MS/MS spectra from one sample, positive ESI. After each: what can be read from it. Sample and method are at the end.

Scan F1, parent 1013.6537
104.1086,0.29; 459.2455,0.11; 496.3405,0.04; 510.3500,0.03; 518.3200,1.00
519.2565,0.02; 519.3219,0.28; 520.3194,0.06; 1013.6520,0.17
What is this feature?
The ion is C48H100N2NaO14P2+. Likely class: Glycerophospholipids. Retention time: 6.6 min.

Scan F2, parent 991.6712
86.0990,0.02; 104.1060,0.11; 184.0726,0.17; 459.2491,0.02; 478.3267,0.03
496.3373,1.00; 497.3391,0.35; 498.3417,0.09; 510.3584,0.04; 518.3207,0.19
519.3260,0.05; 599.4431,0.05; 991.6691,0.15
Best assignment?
The ion is C48H101N2O14P2+. Likely class: Glycerophospholipids. Retention time: 6.6 min.
Assigned peaks: m/z 991.6691 C48H101N2O14P2+ (precursor); m/z 599.4431 C29H64N2O8P+

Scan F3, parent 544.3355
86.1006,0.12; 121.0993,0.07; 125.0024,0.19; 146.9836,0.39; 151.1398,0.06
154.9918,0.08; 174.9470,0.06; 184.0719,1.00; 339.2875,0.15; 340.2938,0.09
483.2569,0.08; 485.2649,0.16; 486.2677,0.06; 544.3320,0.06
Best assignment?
The ion is C26H52NNaO7P+. Likely class: Glycerophospholipids. Retention time: 6.6 min.
Assigned peaks: m/z 485.2649 C23H43NaO7P+ (C3H9N lost); m/z 339.2875 C19H40NaO3+; m/z 146.9836 C4H4O4P+

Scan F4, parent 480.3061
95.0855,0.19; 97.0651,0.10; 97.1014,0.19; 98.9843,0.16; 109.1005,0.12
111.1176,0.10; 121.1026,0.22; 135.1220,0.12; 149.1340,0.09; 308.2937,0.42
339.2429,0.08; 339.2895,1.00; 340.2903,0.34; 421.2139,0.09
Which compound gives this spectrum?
The ion is C23H47NO7P+. Likely class: Glycerophospholipids. Retention time: 6.7 min.
Assigned peaks: m/z 339.2895 C21H39O3+; m/z 111.1176 C8H15+; m/z 109.1005 C8H13+; m/z 98.9843 H4O4P+; m/z 97.1014 C7H13+; m/z 97.0651 C6H9O+; m/z 95.0855 C7H11+

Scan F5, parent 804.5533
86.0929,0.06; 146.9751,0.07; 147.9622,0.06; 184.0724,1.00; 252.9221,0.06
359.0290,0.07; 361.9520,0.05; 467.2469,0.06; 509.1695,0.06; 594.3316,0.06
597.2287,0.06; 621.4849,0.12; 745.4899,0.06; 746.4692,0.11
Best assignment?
phosphatidylcholine; PC 38:7; C46H78NO8P; [M+H]+. Only the total of carbons and double bonds is known. Retention time: 7.0 min.
Assigned peaks: m/z 621.4849 C34H70O7P+

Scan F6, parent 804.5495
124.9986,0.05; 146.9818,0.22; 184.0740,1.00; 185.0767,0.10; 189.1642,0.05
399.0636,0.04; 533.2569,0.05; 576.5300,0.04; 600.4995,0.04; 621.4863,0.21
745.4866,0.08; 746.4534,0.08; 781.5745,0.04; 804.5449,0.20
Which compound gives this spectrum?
[M+H]+ of PC 38:7, C46H78NO8P. Retention time: 7.5 min.
Assigned peaks: m/z 621.4863 C34H70O7P+; m/z 600.4995 C38H66NO4+; m/z 189.1642 C14H21+

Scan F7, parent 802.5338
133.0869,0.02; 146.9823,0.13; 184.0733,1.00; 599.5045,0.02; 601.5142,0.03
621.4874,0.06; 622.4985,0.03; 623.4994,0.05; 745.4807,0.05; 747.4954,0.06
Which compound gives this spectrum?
[M+H]+ of PC 38:8, C46H76NO8P. Retention time: 8.9 min.
Assigned peaks: m/z 747.4954 C43H72O8P+ (C3H5N lost); m/z 745.4807 C43H70O8P+ (C3H7N lost)

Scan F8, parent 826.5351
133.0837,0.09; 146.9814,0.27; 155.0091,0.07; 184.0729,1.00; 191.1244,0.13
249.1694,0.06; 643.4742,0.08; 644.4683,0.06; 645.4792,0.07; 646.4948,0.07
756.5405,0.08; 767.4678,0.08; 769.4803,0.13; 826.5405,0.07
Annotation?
The ion is C46H78NNaO8P+. Likely class: Glycerophospholipids. Retention time: 9.1 min.
Assigned peaks: m/z 826.5405 C46H78NNaO8P+ (precursor); m/z 769.4803 C43H71NaO8P+ (C3H7N lost); m/z 767.4678 C43H69NaO8P+ (C3H9N lost); m/z 249.1694 C12H25O5+; m/z 146.9814 C2H5NaO4P+

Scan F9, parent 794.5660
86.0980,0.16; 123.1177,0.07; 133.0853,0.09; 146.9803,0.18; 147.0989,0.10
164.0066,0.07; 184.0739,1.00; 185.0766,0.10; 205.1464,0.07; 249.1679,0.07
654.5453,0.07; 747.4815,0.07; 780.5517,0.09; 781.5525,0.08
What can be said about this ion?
C45H81NO8P+; most likely C45H80NO8P as [M+H]+. No structure assigned. Likely class: Glycerophospholipids. Retention time: 9.3 min.
Assigned peaks: m/z 123.1177 C9H15+

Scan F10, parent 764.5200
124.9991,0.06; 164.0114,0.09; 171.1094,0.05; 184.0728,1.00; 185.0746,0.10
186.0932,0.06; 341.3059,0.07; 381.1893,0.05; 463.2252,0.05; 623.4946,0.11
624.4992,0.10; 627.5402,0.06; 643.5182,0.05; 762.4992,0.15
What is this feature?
The ion is C43H75NO8P+. Likely class: Glycerophospholipids. Retention time: 9.9 min.
Assigned peaks: m/z 463.2252 C25H36O6P+; m/z 341.3059 C21H41O3+; m/z 164.0114 C4H7NO4P+

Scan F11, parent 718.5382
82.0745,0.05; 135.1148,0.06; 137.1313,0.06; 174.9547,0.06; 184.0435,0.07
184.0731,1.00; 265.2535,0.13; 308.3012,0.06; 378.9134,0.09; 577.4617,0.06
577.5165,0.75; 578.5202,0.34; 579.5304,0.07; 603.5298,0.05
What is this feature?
The ion is C39H77NO8P+. Likely class: Glycerophospholipids. Retention time: 13.2 min.
Assigned peaks: m/z 577.4617 C32H66O6P+; m/z 265.2535 C18H33O+

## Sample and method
Sample origin: Mus musculus
Mass spectrometer: maXis 4G
Extract: methanol-water (7:3)
Treatment: glycocholic acid gavage
Material: esophagus
Project: Bile acids gavage experiment
Tags: bile acids, mice
Accession: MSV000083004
